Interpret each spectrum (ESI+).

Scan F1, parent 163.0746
strong (>30%): 105.034 [C7H5O+ loss of C3H6O] 163.075 [precursor]
weak (<5%): 106.026 106.037
Identity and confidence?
Composition C10H11O2+; not identified further. May be an in-source fragment. Elutes at 4.0 min.

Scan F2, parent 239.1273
strong (>30%): 163.076 [C10H11O2+ loss of C3H8O2]
medium (5-30%): 105.034 [C7H5O+] 117.090 [C6H13O2+] 164.081
Annotation?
Ion C13H19O4+, likely [M+H]+ of C13H18O4; structure open. Likely class: Benzene and substituted derivatives. Elutes at 4.1 min.
Ranked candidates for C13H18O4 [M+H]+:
- 0.30 1-(2-hydroxypropoxy)propan-2-yl benzoate, CC(O)COCC(C)OC(=O)c1ccccc1
- 0.12 3-(3-hydroxypropoxy)propyl benzoate, O=C(OCCCOCCCO)c1ccccc1
- 0.06 2-(2-hydroxypropoxy)propyl benzoate, CC(O)COC(C)COC(=O)c1ccccc1
- 0.06 1-(1-hydroxypropan-2-yloxy)propan-2-yl benzoate, CC(CO)OCC(C)OC(=O)c1ccccc1
- 0.03 2-(1-hydroxypropan-2-yloxy)propyl benzoate, CC(CO)OC(C)COC(=O)c1ccccc1
- 0.43 not listed

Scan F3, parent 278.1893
strong (>30%): 278.189 [precursor]
medium (5-30%): 191.085 [C15H11+ loss of C5H13N] 233.132 [C18H17+ loss of C2H7N]
weak (<5%): 91.056 92.055 105.071 [C8H9+] 117.037 117.070 [C9H9+] 118.071 178.078 179.082 192.093 203.080 204.091 205.101 [C16H13+ loss of C4H11N] 217.097 218.109 219.111 233.081 234.096 234.135
What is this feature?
Composition C20H24N+; not identified further. Likely class: Dibenzocycloheptenes. Elutes at 4.1 min.

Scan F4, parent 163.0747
strong (>30%): 105.034 [C7H5O+ loss of C3H6O] 163.077 [precursor]
medium (5-30%): 103.059 105.016
weak (<5%): 104.979
What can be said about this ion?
Composition C10H11O2+; not identified further. May be an in-source fragment. Elutes at 4.9 min.

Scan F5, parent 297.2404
strong (>30%): 233.226 [C17H29+ loss of CH2O2 + H2O] 279.229 [C18H31O2+ loss of H2O] 297.240 [precursor]
medium (5-30%): 97.100 [C7H13+] 107.090 109.101 [C8H13+] 111.082 [C7H11O+] 113.096 [C7H13O+] 121.101 [C9H13+] 123.085 123.112 127.099 129.090 [C7H13O2+] 135.116 [C10H15+] 138.133 139.068 149.131 151.147 [C11H19+] 161.146 163.151 169.159 [C11H21O+] 175.094 179.044 203.183 223.173 234.239 243.215 257.244 261.221 [C18H29O+ loss of 2 H2O] 277.209 280.237 295.216
weak (<5%): 163.082 167.140 197.132 251.179
Best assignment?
Composition C18H33O3+; not identified further. Elutes at 4.9 min.

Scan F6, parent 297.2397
strong (>30%): 169.122 [C10H17O2+] 279.229 [C18H31O2+ loss of H2O] 297.236
medium (5-30%): 95.085 [C7H11+] 109.100 [C8H13+] 123.117 [C9H15+] 133.098 137.131 153.121 209.155 [C13H21O2+ loss of C5H12O] 261.220 [C18H29O+ loss of 2 H2O] 277.192 277.218 278.219 280.233 295.229
weak (<5%): 91.055 107.088 121.099 124.118 127.112 [C8H15O+] 151.148 170.128 223.174 233.222 237.183 243.205 251.235 [C17H31O+ loss of CH2O2] 262.219 279.151 281.220 281.235
Which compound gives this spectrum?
Ion C18H33O3+, likely [M+H]+ of C18H32O3; structure open. Elutes at 6.3 min.

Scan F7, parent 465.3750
strong (>30%): 283.174 [C12H27O7+] 465.378 [precursor]
medium (5-30%): 89.061 133.087 177.112 221.138 239.143 271.263 [C17H35O2+] 284.177 285.169 315.284
weak (<5%): 85.101 [C6H13+] 90.062 97.103 [C7H13+] 99.114 113.130 125.128 126.135 134.091 141.143 175.098 [C8H15O4+] 177.078 [C7H13O5+] 178.115 183.210 [C13H27+] 195.131 227.225 265.162 [C12H25O6+] 273.181 273.269 279.208 316.269 317.289 359.316 [C21H43O4+] 377.323 420.185 451.379
What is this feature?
Ion C25H53O7+, likely [M+H]+ of C25H52O7; structure open. Likely class: Organooxygen compounds. Elutes at 6.6 min.
Ranked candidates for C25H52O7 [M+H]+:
- 0.21 CCCCCCCCCCCCCOCCOCCOCCOCCOCCOCCO
- 0.12 CC(C)CCCCCCCCCCOCCOCCOCCOCCOCCOCCO
- 0.67 not listed

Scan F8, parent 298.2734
strong (>30%): 239.236 [C16H31O+ loss of C2H5NO] 257.245 [C16H33O2+ loss of C2H3N]
medium (5-30%): 109.103 [C8H13+] 258.251 275.258 276.264
weak (<5%): 95.086 [C7H11+] 97.098 117.095 221.228 298.272 [precursor]
Best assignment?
Composition C18H36NO2+; not identified further. Elutes at 7.6 min.

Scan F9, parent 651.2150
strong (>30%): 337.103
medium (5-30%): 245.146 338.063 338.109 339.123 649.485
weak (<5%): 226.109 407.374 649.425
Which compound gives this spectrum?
Composition C36H36NaO10+; not identified further. Elutes at 8.8 min.

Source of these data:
Source: Homo sapiens
MS platform: maXis
Clinical group: deceased
Method: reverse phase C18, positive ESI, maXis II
Extract: 80% methanol
Material: skin swab
Treatment: decomposition of donor body outdoors
Data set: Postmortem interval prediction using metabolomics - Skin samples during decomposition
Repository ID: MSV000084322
